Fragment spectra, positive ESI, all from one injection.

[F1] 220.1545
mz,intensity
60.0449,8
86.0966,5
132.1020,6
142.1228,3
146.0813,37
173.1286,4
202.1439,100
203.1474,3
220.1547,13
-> Ion formula C10H22NO4+; adduct and structure open. (p = 1.00). Retention time: 34 s.
Peaks:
  60.0449 C2H6NO+
  86.0966 C5H12N+
  132.1020 C6H14NO2+ (loss of C4H8O2)
  146.0813 C6H12NO3+ (loss of C4H10O)
  202.1439 C10H20NO3+ (loss of H2O)
  220.1547 precursor

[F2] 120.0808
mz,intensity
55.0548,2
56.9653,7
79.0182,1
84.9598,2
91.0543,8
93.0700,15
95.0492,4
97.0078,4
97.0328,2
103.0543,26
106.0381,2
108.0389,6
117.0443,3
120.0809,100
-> Ion formula C8H10N+; adduct and structure open. (p = 1.00). Retention time: 35 s.
Peaks:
  55.0548 C4H7+ (loss of C4H3N)
  91.0543 C7H7+ (loss of CH3N)
  93.0700 C7H9+ (loss of HCN)
  103.0543 C8H7+ (loss of NH3)
  120.0809 precursor

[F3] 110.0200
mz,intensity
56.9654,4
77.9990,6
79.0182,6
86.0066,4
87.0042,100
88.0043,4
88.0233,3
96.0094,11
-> Unknown. Retention time: 35 s.

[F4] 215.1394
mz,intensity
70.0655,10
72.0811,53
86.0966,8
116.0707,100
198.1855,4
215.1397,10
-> Valylproline, C10H18N2O3, [M+H]+, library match (level 2). SMILES CC(C)C(N)C(=O)N1CCCC1C(=O)O. (Organic acids and derivatives > Carboxylic acids and derivatives). Retention time: 37 s.
Peaks:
  70.0655 C4H8N+ pyrrolinium (proline/pyrrolidine immonium)
  72.0811 C4H10N+ valine immonium
  86.0966 C5H12N+
  116.0707 C5H10NO2+ (piece *N1CCCC1C(=O)O)
  215.1397 precursor

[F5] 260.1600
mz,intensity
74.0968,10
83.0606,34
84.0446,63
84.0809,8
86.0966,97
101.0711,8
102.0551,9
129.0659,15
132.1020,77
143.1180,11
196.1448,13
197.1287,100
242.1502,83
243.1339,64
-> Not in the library, but it fragments like gamma-Glutamylleucine (CC(C)CC(NC(=O)CCC(N)C(=O)O)C(=O)O) offset by -0.9840 = +HN -O. Likely C11H21N3O4, observed as [M+H]+. The formula is firmer than the structure. Retention time: 38 s.
Peaks:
  83.0606 C4H7N2+
  84.0446 C4H6NO+
  86.0966 C5H12N+
  101.0711 C4H9N2O+
  102.0551 C4H8NO2+
  129.0659 C5H9N2O2+
  132.1020 C6H14NO2+
  197.1287 C10H17N2O2+ (loss of CH5NO2)
  242.1502 C11H20N3O3+ (loss of H2O)
  243.1339 C11H19N2O4+ (loss of NH3)

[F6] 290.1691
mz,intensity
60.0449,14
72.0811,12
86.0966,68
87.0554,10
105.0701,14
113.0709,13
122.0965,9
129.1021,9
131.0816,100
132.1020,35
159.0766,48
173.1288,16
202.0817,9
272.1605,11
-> Likely formula C12H23N3O5 ([M+H]+, ion C12H24N3O5+). Class: Carboxylic acids and derivatives. (p = 0.95). Retention time: 41 s.
Peaks:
  60.0449 C2H6NO+
  72.0811 C4H10N+
  86.0966 C5H12N+
  87.0554 C3H7N2O+
  105.0701 C8H9+
  113.0709 C5H9N2O+
  122.0965 C8H12N+
  129.1021 C6H13N2O+
  131.0816 C5H11N2O2+
  132.1020 C6H14NO2+
  159.0766 C6H11N2O3+
  173.1288 C8H17N2O2+
  202.0817 C7H12N3O4+ (loss of C5H12O)
  272.1605 C12H22N3O4+ (loss of H2O)
Ranked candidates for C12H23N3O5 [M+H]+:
  Gly-Thr-Leu, CC(C)CC(NC(=O)C(NC(=O)CN)C(C)O)C(=O)O 0.14
  Gly-Thr-Ile, CCC(C)C(NC(=O)C(NC(=O)CN)C(C)O)C(=O)O 0.03
  other 0.83

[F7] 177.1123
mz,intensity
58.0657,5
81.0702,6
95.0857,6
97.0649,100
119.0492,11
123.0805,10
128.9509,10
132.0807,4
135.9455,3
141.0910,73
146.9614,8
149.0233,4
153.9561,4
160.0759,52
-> Likely formula C8H16O4 ([M+H]+, ion C8H17O4+). (p = 0.94). Retention time: 45 s.
Peaks:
  81.0702 C6H9+ (loss of C2H8O4)
  95.0857 C7H11+ (loss of CH6O4)
  97.0649 C6H9O+ (loss of C2H8O3)
  123.0805 C8H11O+ (loss of 3 H2O)
  141.0910 C8H13O2+ (loss of 2 H2O)
Ranked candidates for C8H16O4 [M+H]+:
  CC(O)C1(O)CCC(O)OC1C (in silico) 0.18
  2,3-Dihydropyrenophorolic acid, CC(O)CCC(O)CCC(=O)O 0.04
  other 0.78

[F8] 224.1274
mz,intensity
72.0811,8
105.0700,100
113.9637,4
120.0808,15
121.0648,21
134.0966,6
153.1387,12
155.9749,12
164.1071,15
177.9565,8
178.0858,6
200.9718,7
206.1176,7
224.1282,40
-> Ion formula C12H18NO3+; adduct and structure open. (p = 1.00). Retention time: 47 s.
Peaks:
  72.0811 C4H10N+
  105.0700 C8H9+
  120.0808 C8H10N+
  121.0648 C8H9O+
  134.0966 C9H12N+ (loss of C3H6O3)
  164.1071 C10H14NO+ (loss of C2H4O2)
  178.0858 C10H12NO2+ (loss of C2H6O)
  206.1176 C12H16NO2+ (loss of H2O)
  224.1282 precursor

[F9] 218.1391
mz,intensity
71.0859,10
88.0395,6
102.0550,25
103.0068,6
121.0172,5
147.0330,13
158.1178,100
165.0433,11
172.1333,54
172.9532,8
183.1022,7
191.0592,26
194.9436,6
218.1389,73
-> Ion formula C10H20NO4+; adduct and structure open. Class: Carboxylic acids and derivatives. (p = 1.00). Retention time: 52 s.
Peaks:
  71.0859 C5H11+
  88.0395 C3H6NO2+
  102.0550 C4H8NO2+
  158.1178 C8H16NO2+ (loss of C2H4O2)
  172.1333 C9H18NO2+ (loss of CH2O2)
  183.1022 C10H15O3+ (loss of H2O + NH3)
  218.1389 precursor

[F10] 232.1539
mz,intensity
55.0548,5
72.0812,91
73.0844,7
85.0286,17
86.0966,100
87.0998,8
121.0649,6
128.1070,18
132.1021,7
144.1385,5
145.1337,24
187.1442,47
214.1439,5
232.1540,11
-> Ion formula C11H22NO4+; adduct and structure open. Class: Carboxylic acids and derivatives. (p = 1.00). Retention time: 54 s.
Peaks:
  55.0548 C4H7+
  72.0812 C4H10N+
  85.0286 C4H5O2+
  86.0966 C5H12N+
  121.0649 C8H9O+
  128.1070 C7H14NO+
  132.1021 C6H14NO2+
  144.1385 C8H18NO+ (loss of C3H4O3)
  214.1439 C11H20NO3+ (loss of H2O)
  232.1540 precursor

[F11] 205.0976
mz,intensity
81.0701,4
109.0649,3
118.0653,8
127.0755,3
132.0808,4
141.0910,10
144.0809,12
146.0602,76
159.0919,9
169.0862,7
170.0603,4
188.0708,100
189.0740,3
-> Level 2: Tryptophan | C11H12N2O2 | [M+H]+ | NC(Cc1c[nH]c2ccccc12)C(=O)O The isomer O=C(O)CNCc1c[nH]c2ccccc12 fits about as well. (Organoheterocyclic compounds > Indoles and derivatives). Retention time: 54 s.
Peaks:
  118.0653 C8H8N+ (loss of C3H5NO2)
  132.0808 C9H10N+ (loss of C2H3NO2)
  144.0809 C10H10N+ (loss of CH3NO2)
  146.0602 C9H8NO+ (loss of C2H5NO)
  159.0919 C10H11N2+ (loss of CH2O2)
  170.0603 C11H8NO+ (loss of H2O + NH3)
  188.0708 C11H10NO2+ (loss of NH3)

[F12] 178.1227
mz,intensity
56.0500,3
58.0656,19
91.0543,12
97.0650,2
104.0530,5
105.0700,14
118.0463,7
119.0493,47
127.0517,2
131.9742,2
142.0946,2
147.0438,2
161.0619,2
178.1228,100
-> Ion formula C11H16NO+; adduct and structure open. (p = 1.00). Retention time: 56 s.
Peaks:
  56.0500 C3H6N+
  58.0656 C3H8N+
  91.0543 C7H7+ (loss of C4H9NO)
  105.0700 C8H9+ (loss of C3H7NO)
  119.0493 C8H7O+ (loss of C3H9N)
  178.1228 precursor
Ranked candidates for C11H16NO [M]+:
  (2-formylphenyl)methyl-trimethylazanium, C[N+](C)(C)Cc1ccccc1C=O 0.16
  trimethyl(phenacyl)azanium, C[N+](C)(C)CC(=O)c1ccccc1 0.09
  (3-formylphenyl)methyl-trimethylazanium, C[N+](C)(C)Cc1cccc(C=O)c1 0.06
  other 0.69

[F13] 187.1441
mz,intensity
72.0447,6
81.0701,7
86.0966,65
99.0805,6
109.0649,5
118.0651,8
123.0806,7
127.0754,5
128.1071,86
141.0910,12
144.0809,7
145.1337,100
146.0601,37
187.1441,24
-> [M+H]+ of N-(5-acetamidopentyl)acetamide (C9H18N2O2); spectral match. CC(=O)NCCCCCNC(C)=O. Belongs to Carboxylic acids and derivatives. Retention time: 57 s.
Peaks:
  72.0447 C3H6NO+
  86.0966 C5H12N+
  128.1071 C7H14NO+ (piece *CCCCCNC(C)=O)
  145.1337 C7H17N2O+ (loss of C2H2O)
  187.1441 precursor

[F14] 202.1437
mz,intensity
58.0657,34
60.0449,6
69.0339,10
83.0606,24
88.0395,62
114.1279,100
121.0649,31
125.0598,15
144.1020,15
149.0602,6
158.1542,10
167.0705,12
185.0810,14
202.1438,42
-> Likely formula C10H19NO3 ([M+H]+, ion C10H20NO3+). Class: Carboxylic acids and derivatives. (p = 0.92). Retention time: 57 s.
Peaks:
  58.0657 C3H8N+
  60.0449 C2H6NO+
  69.0339 C4H5O+
  88.0395 C3H6NO2+
  114.1279 C7H16N+ (loss of C3H4O3)
  121.0649 C8H9O+ (loss of C2H11NO2)
  125.0598 C7H9O2+ (loss of C3H11NO)
  144.1020 C7H14NO2+ (loss of C3H6O)
  158.1542 C9H20NO+ (loss of CO2)
  202.1438 precursor

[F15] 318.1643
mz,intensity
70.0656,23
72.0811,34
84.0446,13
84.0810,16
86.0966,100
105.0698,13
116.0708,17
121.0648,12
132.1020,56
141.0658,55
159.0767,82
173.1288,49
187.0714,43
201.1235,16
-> Likely formula C13H23N3O6 ([M+H]+, ion C13H24N3O6+). (p = 0.97). Retention time: 59 s.
Peaks:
  70.0656 C4H8N+
  72.0811 C4H10N+
  84.0446 C4H6NO+
  84.0810 C5H10N+
  86.0966 C5H12N+
  105.0698 C8H9+
  116.0708 C5H10NO2+
  121.0648 C8H9O+
  132.1020 C6H14NO2+
  141.0658 C6H9N2O2+
  159.0767 C6H11N2O3+
  173.1288 C8H17N2O2+
  187.0714 C7H11N2O4+
  201.1235 C9H17N2O3+

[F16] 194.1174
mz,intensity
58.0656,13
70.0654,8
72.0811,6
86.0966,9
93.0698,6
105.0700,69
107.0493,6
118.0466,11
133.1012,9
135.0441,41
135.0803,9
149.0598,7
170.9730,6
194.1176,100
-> Ion formula C11H16NO2+; adduct and structure open. (p = 1.00). Retention time: 60 s.
Peaks:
  58.0656 C3H8N+
  70.0654 C4H8N+
  72.0811 C4H10N+
  86.0966 C5H12N+
  93.0698 C7H9+
  105.0700 C8H9+ (loss of C3H7NO2)
  107.0493 C7H7O+ (loss of C4H9NO)
  135.0441 C8H7O2+ (loss of C3H9N)
  135.0803 C9H11O+ (loss of C2H5NO)
  149.0598 C9H9O2+ (loss of C2H7N)
  194.1176 precursor

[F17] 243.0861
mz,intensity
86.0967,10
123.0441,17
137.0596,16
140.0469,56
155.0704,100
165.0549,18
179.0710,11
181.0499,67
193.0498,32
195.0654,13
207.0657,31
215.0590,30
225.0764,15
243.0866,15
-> Level 4: C11H14O6 | [M+H]+. Retention time: 63 s.
Peaks:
  123.0441 C7H7O2+
  137.0596 C8H9O2+
  140.0469 C7H8O3+•
  155.0704 C8H11O3+ (loss of C3H4O3)
  165.0549 C9H9O3+ (loss of C2H6O3)
  179.0710 C10H11O3+ (loss of CH2O2 + H2O)
  181.0499 C9H9O4+ (loss of C2H6O2)
  193.0498 C10H9O4+ (loss of CH6O2)
  195.0654 C10H11O4+ (loss of CH4O2)
  207.0657 C11H11O4+ (loss of 2 H2O)
  225.0764 C11H13O5+ (loss of H2O)
  243.0866 precursor

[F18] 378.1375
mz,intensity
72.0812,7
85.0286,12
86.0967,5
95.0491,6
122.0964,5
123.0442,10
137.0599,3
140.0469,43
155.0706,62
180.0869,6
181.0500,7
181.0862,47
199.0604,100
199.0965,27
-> [M+NH4]+ of C15H20O10: Glucosyringic acid, COc1cc(C(=O)O)cc(OC)c1OC1OC(CO)C(O)C(O)C1O, or an isomer much like it. Class: Tannins. (p = 0.94). Retention time: 64 s.
Peaks:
  85.0286 C4H5O2+
  95.0491 C6H7O+
  123.0442 C7H7O2+
  140.0469 C7H8O3+•
  155.0706 C8H11O3+
  180.0869 C6H14NO5+
  181.0500 C9H9O4+
  181.0862 C10H13O3+
  199.0604 C9H11O5+
  199.0965 C10H15O4+
Ranked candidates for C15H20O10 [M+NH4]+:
  Glucosyringic acid, COc1cc(C(=O)O)cc(OC)c1OC1OC(CO)C(O)C(O)C1O 0.35
  Benzoic acid + 1O, 2MeO, O-Hex, COc1cc(C(=O)OC2OC(CO)C(O)C(O)C2O)cc(OC)c1O 0.18
  other 0.47

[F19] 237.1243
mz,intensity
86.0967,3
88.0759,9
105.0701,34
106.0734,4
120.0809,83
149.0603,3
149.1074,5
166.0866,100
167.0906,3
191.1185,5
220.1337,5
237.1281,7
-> Likely formula C12H16N2O3 ([M+H]+, ion C12H17N2O3+). Class: Carboxylic acids and derivatives. (p = 0.96). Retention time: 66 s.
Peaks:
  88.0759 C4H10NO+
  105.0701 C8H9+
  120.0809 C8H10N+
  149.1074 C9H13N2+ (loss of C3H4O3)
  166.0866 C9H12NO2+ (loss of C3H5NO)
  191.1185 C11H15N2O+ (loss of CH2O2)
Ranked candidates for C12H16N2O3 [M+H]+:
  Ala-phe, CC(N)C(=O)NC(Cc1ccccc1)C(=O)O 0.29
  other 0.71

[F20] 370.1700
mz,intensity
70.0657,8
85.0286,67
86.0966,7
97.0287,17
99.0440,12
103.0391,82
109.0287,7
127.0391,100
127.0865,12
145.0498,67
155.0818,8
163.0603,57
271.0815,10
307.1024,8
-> Likely formula C14H24O10 ([M+NH4]+, ion C14H28NO10+). Class: Saccharolipids. (p = 0.98). Retention time: 68 s.
Peaks:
  85.0286 C4H5O2+
  97.0287 C5H5O2+
  99.0440 C5H7O2+
  103.0391 C4H7O3+
  109.0287 C6H5O2+
  127.0391 C6H7O3+
  145.0498 C6H9O4+
  163.0603 C6H11O5+
  271.0815 C12H15O7+ (loss of C2H13NO3)
  307.1024 C12H19O9+ (loss of C2H9NO)
Ranked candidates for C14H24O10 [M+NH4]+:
  CCOC1OC(COC(=O)CC(C)(O)CC(=O)O)C(O)C(O)C1O 0.23
  CCOC1OC(CO)C(OC(=O)CC(C)(O)CC(=O)O)C(O)C1O 0.07
  other 0.70

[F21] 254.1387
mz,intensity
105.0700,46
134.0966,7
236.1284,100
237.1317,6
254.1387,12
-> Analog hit: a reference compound | OCC(O)C(O)C(O)CNCCc1ccccc1 | [M+H]+ | delta -2.0157 | -H2. Ion C13H20NO4+, neutral C13H19NO4. Suggests two fewer hydrogens (one more ring or double bond). The scaffold is a hypothesis. Retention time: 71 s.
Peaks:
  105.0700 C8H9+
  134.0966 C9H12N+
  236.1284 C13H18NO3+ (loss of H2O)
  254.1387 precursor

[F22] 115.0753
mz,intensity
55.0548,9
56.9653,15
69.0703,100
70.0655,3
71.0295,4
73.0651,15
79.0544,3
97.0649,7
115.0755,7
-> Likely formula C6H10O2 ([M+H]+, ion C6H11O2+). Class: Lactones. (p = 0.96). Retention time: 71 s.
Peaks:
  55.0548 C4H7+ (loss of C2H4O2)
  69.0703 C5H9+ (loss of CH2O2)
  73.0651 C4H9O+ (loss of C2H2O)
  97.0649 C6H9O+ (loss of H2O)
  115.0755 precursor
Ranked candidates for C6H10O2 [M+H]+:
  Caprolactone, O=C1CCCCCO1 0.27
  5-Hexanolide, CC1CCCC(=O)O1 0.05
  Gamma-Caprolactone, CCC1CCC(=O)O1 0.04
  other 0.64

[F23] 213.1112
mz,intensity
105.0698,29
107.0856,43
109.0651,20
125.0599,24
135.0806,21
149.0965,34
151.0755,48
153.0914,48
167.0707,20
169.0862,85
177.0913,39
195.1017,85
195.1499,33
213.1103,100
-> No confident match or formula. Retention time: 77 s.

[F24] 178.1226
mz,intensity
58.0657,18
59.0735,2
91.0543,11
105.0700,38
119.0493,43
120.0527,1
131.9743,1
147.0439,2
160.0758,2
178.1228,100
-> Ion formula C11H16NO+; adduct and structure open. (p = 1.00). Retention time: 77 s.
Peaks:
  58.0657 C3H8N+
  91.0543 C7H7+ (loss of C4H9NO)
  105.0700 C8H9+ (loss of C3H7NO)
  119.0493 C8H7O+ (loss of C3H9N)
  178.1228 precursor
Ranked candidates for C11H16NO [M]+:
  (2-formylphenyl)methyl-trimethylazanium, C[N+](C)(C)Cc1ccccc1C=O 0.16
  trimethyl(phenacyl)azanium, C[N+](C)(C)CC(=O)c1ccccc1 0.09
  (3-formylphenyl)methyl-trimethylazanium, C[N+](C)(C)Cc1cccc(C=O)c1 0.06
  other 0.69

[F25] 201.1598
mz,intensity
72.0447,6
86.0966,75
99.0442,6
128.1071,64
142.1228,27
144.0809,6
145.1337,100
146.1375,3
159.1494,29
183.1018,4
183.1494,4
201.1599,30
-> [M+H]+ of C10H20N2O2; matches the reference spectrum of CCC(=O)NCCCCCNC(C)=O. Retention time: 78 s.
Peaks:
  72.0447 C3H6NO+
  86.0966 C5H12N+
  128.1071 C7H14NO+ (loss of C3H7NO)
  142.1228 C8H16NO+ (piece *CCCCCNC(=O)CC)
  145.1337 C7H17N2O+ (piece *NCCCCCNC(C)=O)
  159.1494 C8H19N2O+ (loss of C2H2O)
  183.1494 C10H19N2O+ (loss of H2O)
  201.1599 precursor

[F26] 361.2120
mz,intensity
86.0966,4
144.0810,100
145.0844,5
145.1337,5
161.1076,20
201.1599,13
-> Likely formula C20H28N2O4 ([M+H]+, ion C20H29N2O4+). (p = 0.94). Retention time: 80 s.
Peaks:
  144.0810 C10H10N+
  145.1337 C7H17N2O+
  161.1076 C10H13N2+
  201.1599 C10H21N2O2+
Ranked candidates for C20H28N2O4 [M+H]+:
  O=C(CCCCCCCC(O)C(=O)O)NCCc1c[nH]c2ccccc12 (in silico) 0.14
  O=C(O)CCCCCCC(O)CC(=O)NCCc1c[nH]c2ccccc12 (in silico) 0.05
  other 0.81

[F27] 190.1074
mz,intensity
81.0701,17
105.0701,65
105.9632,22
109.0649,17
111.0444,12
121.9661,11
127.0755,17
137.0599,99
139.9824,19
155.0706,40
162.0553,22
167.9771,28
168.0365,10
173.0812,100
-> Likely formula C8H12O4 ([M+NH4]+, ion C8H16NO4+). (p = 0.91). Retention time: 81 s.
Peaks:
  81.0701 C6H9+
  109.0649 C7H9O+ (loss of CH7NO3)
  111.0444 C6H7O2+ (loss of C2H9NO2)
  127.0755 C7H11O2+ (loss of CH5NO2)
  137.0599 C8H9O2+ (loss of 2 H2O + NH3)
  155.0706 C8H11O3+ (loss of H2O + NH3)
  173.0812 C8H13O4+ (loss of NH3)

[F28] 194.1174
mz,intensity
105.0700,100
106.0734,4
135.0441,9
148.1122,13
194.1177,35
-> Ion formula C11H16NO2+; adduct and structure open. (p = 1.00). Retention time: 81 s.
Peaks:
  105.0700 C8H9+ (loss of C3H7NO2)
  135.0441 C8H7O2+ (loss of C3H9N)
  148.1122 C10H14N+ (loss of CH2O2)
  194.1177 precursor

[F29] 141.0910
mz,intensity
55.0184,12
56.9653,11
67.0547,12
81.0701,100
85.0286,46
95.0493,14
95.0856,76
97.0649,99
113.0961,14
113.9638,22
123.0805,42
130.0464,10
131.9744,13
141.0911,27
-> Ion formula C8H13O2+; adduct and structure open. (p = 1.00). Retention time: 88 s.
Peaks:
  55.0184 C3H3O+ (loss of C5H10O)
  67.0547 C5H7+ (loss of C3H6O2)
  81.0701 C6H9+ (loss of C2H4O2)
  85.0286 C4H5O2+ (loss of C4H8)
  95.0493 C6H7O+ (loss of C2H6O)
  95.0856 C7H11+ (loss of CH2O2)
  97.0649 C6H9O+ (loss of C2H4O)
  113.0961 C7H13O+ (loss of CO)
  123.0805 C8H11O+ (loss of H2O)
  141.0911 precursor

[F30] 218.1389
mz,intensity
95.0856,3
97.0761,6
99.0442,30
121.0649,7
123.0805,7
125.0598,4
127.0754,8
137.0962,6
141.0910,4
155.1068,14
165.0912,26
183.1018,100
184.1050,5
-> Likely formula C10H16O4 ([M+NH4]+, ion C10H20NO4+). (p = 0.98). Retention time: 89 s.
Peaks:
  99.0442 C5H7O2+
  121.0649 C8H9O+ (loss of C2H11NO3)
  123.0805 C8H11O+ (loss of C2H9NO3)
  125.0598 C7H9O2+ (loss of C3H11NO2)
  127.0754 C7H11O2+ (loss of C3H9NO2)
  137.0962 C9H13O+ (loss of CH7NO3)
  141.0910 C8H13O2+ (loss of C2H7NO2)
  155.1068 C9H15O2+ (loss of CH5NO2)
  165.0912 C10H13O2+ (loss of 2 H2O + NH3)
  183.1018 C10H15O3+ (loss of H2O + NH3)
Ranked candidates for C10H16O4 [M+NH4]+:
  6,9-dioxo-decanoic acid, CC(=O)CCC(=O)CCCCC(=O)O 0.18
  other 0.82

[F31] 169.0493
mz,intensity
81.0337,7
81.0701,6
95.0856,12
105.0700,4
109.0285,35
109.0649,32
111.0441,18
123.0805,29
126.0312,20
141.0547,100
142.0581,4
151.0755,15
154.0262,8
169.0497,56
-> Likely formula C8H8O4 ([M+H]+, ion C8H9O4+). (p = 0.97). Retention time: 90 s.
Peaks:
  81.0337 C5H5O+ (loss of C3H4O3)
  81.0701 C6H9+ (loss of C2O4)
  109.0285 C6H5O2+ (loss of C2H4O2)
  111.0441 C6H7O2+ (loss of C2H2O2)
  126.0312 C6H6O3+•
  141.0547 C7H9O3+ (loss of CO)
  169.0497 precursor
Ranked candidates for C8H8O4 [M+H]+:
  2,6-Dimethoxyquinone, COC1=CC(=O)C=C(OC)C1=O 0.18
  2,5-Dimethoxy-1,4-benzoquinone, COC1=CC(=O)C(OC)=CC1=O 0.14
  4,5-dimethoxycyclohexa-3,5-diene-1,2-dione, COC1=CC(=O)C(=O)C=C1OC 0.05
  3,5-dimethoxycyclohexa-3,5-diene-1,2-dione, COC1=CC(=O)C(=O)C(OC)=C1 0.04
  other 0.59

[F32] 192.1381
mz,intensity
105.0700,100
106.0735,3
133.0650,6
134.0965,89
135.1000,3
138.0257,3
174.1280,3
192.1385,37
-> Likely formula C12H17NO ([M+H]+, ion C12H18NO+). (p = 0.94). Retention time: 92 s.
Peaks:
  105.0700 C8H9+ (loss of C4H9NO)
  133.0650 C9H9O+ (loss of C3H9N)
  134.0965 C9H12N+ (loss of C3H6O)
  192.1385 precursor
Ranked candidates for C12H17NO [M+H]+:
  4-(2-phenylethylamino)butan-2-one, CC(=O)CCNCCc1ccccc1 0.40
  other 0.60

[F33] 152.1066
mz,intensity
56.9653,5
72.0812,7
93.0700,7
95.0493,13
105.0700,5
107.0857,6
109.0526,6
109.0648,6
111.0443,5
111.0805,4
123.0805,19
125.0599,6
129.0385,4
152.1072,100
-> Likely formula C9H13NO ([M+H]+, ion C9H14NO+). (p = 0.94). Retention time: 94 s.
Peaks:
  72.0812 C4H10N+ (loss of C5H4O)
  93.0700 C7H9+ (loss of C2H5NO)
  95.0493 C6H7O+ (loss of C3H7N)
  105.0700 C8H9+ (loss of CH5NO)
  107.0857 C8H11+ (loss of CH3NO)
  109.0526 C6H7NO+•
  109.0648 C7H9O+ (loss of C2H5N)
  111.0805 C7H11O+ (loss of C2H3N)
  123.0805 C8H11O+ (loss of CH3N)
  152.1072 precursor

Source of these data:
Organism: Homo sapiens
Acquired on: Q Exactive
Study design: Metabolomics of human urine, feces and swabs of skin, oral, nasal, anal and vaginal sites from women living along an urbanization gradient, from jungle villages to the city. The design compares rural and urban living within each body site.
Clinical group: healthy
Material: vagina
Method: C18 positive ESI, Q Exactive
Extract: ethanol-water (9:1)
Dataset: Amerindians UrbanizationGradient
